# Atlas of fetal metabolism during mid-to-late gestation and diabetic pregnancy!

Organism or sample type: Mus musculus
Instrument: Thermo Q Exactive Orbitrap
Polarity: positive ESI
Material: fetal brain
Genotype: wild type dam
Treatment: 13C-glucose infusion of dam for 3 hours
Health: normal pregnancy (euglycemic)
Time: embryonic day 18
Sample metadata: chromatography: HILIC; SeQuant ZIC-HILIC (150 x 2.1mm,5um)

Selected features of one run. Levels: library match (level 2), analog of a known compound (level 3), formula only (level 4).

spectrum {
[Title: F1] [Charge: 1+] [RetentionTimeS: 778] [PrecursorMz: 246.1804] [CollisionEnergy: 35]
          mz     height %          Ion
     246.181          100  precursor
     100.076           87   C5H10NO+
     117.102           18  C5H13N2O+
     118.086            9  C5H12NO2+
      58.066            9     C3H8N+
     169.097            5 C8H13N2O2+
     228.170            3
     128.070            3
     187.108            3
      84.081            3
      60.081            2
     170.081            2
      98.097            2
}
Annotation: Likely formula C11H24N3O3 ([M]+, ion C11H24N3O3+). Class: Carboxylic acids and derivatives.
Candidates for C11H24N3O3 [M]+, with the chance of each: C[N+](C)(C)CC(=O)NCCCCC(N)C(=O)O (0.22); C[N+](C)(C)CC(=O)NC(CCCCN)C(=O)O (in silico) (0.12); something else (0.66)

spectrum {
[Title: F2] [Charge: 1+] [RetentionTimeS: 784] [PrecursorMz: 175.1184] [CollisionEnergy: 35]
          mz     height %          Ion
     175.119          100  precursor
     116.071           71  C5H10NO2+
      70.066           63     C4H8N+
      60.056           37
     130.097           26  C5H12N3O+
     158.092           26 C6H12N3O2+
     112.087            9   C5H10N3+
     157.108            5  C6H13N4O+
      72.081            4    C4H10N+
     115.086            2  C5H11N2O+
     114.102            2   C5H12N3+
}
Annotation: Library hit: Arginine; C6H14N4O2; [M+H]+; N=C(N)NCCCC(N)C(=O)O. Compound class: Organic acids and derivatives > Carboxylic acids and derivatives.

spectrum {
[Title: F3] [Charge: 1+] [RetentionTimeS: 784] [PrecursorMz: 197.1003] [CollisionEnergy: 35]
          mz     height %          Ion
     179.090          100 C6H12N4NaO+
     138.052           59 C5H9NNaO2+
     137.068           50 C5H10N2NaO+
     180.073           41 C6H11N3NaO2+
     174.985           39
     174.001           34
     162.064           23
     197.101           20  precursor
     150.977           14
     132.966            9
      82.038            8
     139.078            7
     181.208            7
}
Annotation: Tentative: Arginine (C6H14N4O2, [M+Na]+), N=C(N)NCCCC(N)C(=O)O, or a close isomer. Compound class: Carboxylic acids and derivatives.

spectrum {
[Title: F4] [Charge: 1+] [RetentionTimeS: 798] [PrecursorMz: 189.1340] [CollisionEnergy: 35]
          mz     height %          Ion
     144.113          100  C6H14N3O+
     189.134           99  precursor
     172.108           35 C7H14N3O2+
      84.081           34    C5H10N+
     130.086           34  C6H12NO2+
     126.103           11   C6H12N3+
      60.056            5
     148.087            5
     128.953            4
      86.097            4    C5H12N+
     107.061            3
}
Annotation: Putatively Homoarginine (C7H16N4O2, [M+H]+): OC(=O)C(N)CCCCNC(=N)N. Compound class: Carboxylic acids and derivatives.

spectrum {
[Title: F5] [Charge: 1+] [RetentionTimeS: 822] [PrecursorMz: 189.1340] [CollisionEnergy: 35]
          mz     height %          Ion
     144.113          100  C6H14N3O+
     189.134           96  precursor
     130.086           32  C6H12NO2+
      84.081           32    C5H10N+
     172.108           28 C7H14N3O2+
     126.102           11   C6H12N3+
      60.056            6
      86.097            4    C5H12N+
     127.086            2  C6H11N2O+
     147.112            2 C6H15N2O2+
}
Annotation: Level 2: Homoarginine | C7H16N4O2 | [M+H]+ | N=C(N)NCCCCC(N)C(=O)O. Belongs to Organic acids and derivatives / Carboxylic acids and derivatives.

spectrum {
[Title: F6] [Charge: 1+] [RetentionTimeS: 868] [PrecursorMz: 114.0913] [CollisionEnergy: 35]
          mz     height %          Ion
      70.066          100     C4H8N+
      88.076           26   C4H10NO+
      83.921           17
      52.949           16
      59.048           14     C3H7O+
}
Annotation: Ion formula C6H12NO+; adduct and structure open.
Candidates for C6H11NO [M+H]+, with the chance of each: 2,4,5-trimethyl-2,5-dihydro-1,3-oxazole, CC1=NC(C)OC1C (0.31); something else (0.69)

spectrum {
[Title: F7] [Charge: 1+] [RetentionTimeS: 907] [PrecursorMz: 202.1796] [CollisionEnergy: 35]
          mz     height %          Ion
     202.180          100  precursor
     102.092           39   C5H12NO+
      62.061            6    C2H8NO+
      84.883            3
}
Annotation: Ion formula C11H24NO2+; adduct and structure open.
Candidates for C11H23NO2 [M+H]+, with the chance of each: 4-Hydroxy-1-(2-hydroxyethyl)-2,2,6,6-tetramethylpiperidine, CC1(C)CC(O)CC(C)(C)N1CCO (0.23); something else (0.77)

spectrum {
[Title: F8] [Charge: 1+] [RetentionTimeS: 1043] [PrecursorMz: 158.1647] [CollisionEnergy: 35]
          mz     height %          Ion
      89.108          100   C4H13N2+
      84.081           63    C5H10N+
      72.081           63    C4H10N+
      70.066           41     C4H8N+
     158.166           24  precursor
      95.086           23
     115.123           21   C6H15N2+
      98.097           13    C6H12N+
     112.076           12
     141.139            8   C8H17N2+
      72.984            7
}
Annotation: Likely formula C8H19N3 ([M+H]+, ion C8H20N3+). Class: Organonitrogen compounds.
Candidates for C8H19N3 [M+H]+, with the chance of each: NCC=CCNCCCCN (in silico) (0.15); CNCCCNCC=CCN (in silico) (0.03); something else (0.82)

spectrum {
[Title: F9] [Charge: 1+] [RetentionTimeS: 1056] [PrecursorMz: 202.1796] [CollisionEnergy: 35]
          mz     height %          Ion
     202.180          100  precursor
     102.092           34   C5H12NO+
      62.061            9    C2H8NO+
      59.073            2
}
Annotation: Ion formula C11H24NO2+; adduct and structure open.
Candidates for C11H23NO2 [M+H]+, with the chance of each: 4-Hydroxy-1-(2-hydroxyethyl)-2,2,6,6-tetramethylpiperidine, CC1(C)CC(O)CC(C)(C)N1CCO (0.40); something else (0.60)

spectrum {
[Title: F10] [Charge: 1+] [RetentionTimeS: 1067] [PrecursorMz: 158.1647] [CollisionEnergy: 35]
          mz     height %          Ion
      89.108          100   C4H13N2+
      72.081           75    C4H10N+
      84.081           69    C5H10N+
      70.066           47     C4H8N+
     158.164           24  precursor
      95.086           22
     115.123           21   C6H15N2+
      98.097           12    C6H12N+
     112.076           10
     141.138            8   C8H17N2+
     110.097            7
     120.890            4
     128.000            4
     141.971            4
}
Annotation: Likely formula C8H19N3 ([M+H]+, ion C8H20N3+). Class: Organonitrogen compounds.
Candidates for C8H19N3 [M+H]+, with the chance of each: NCC=CCNCCCCN (in silico) (0.15); CNCCCNCC=CCN (in silico) (0.03); something else (0.82)

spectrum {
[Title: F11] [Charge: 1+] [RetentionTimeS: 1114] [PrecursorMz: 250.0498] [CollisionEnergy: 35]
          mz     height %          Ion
     160.966          100  C3H6KO3S+
     250.050           60  precursor
     204.760           12
      70.078           10
      69.928            9
      52.022            9
}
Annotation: Ion formula C7H17KNO4S+; adduct and structure open. This ion alone may not settle the call.

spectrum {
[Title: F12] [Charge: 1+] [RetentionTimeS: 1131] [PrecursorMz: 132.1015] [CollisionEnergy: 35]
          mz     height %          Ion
      86.097          100    C5H12N+
      90.055           94   C3H8NO2+
     124.906           42
      50.994           35
}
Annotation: Likely formula C6H13NO2 ([M+H]+, ion C6H14NO2+). Class: Carboxylic acids and derivatives.
Candidates for C6H13NO2 [M+H]+, with the chance of each: 2-[methyl(propan-2-yl)amino]acetic acid, CC(C)N(C)CC(=O)O (0.13); 2-(propan-2-ylamino)propanoic acid, CC(C)NC(C)C(=O)O (0.08); N-hydroxy-N-propylpropanamide, CCCN(O)C(=O)CC (0.04); Leucine, CC(C)CC(N)C(=O)O (0.03); something else (0.72)
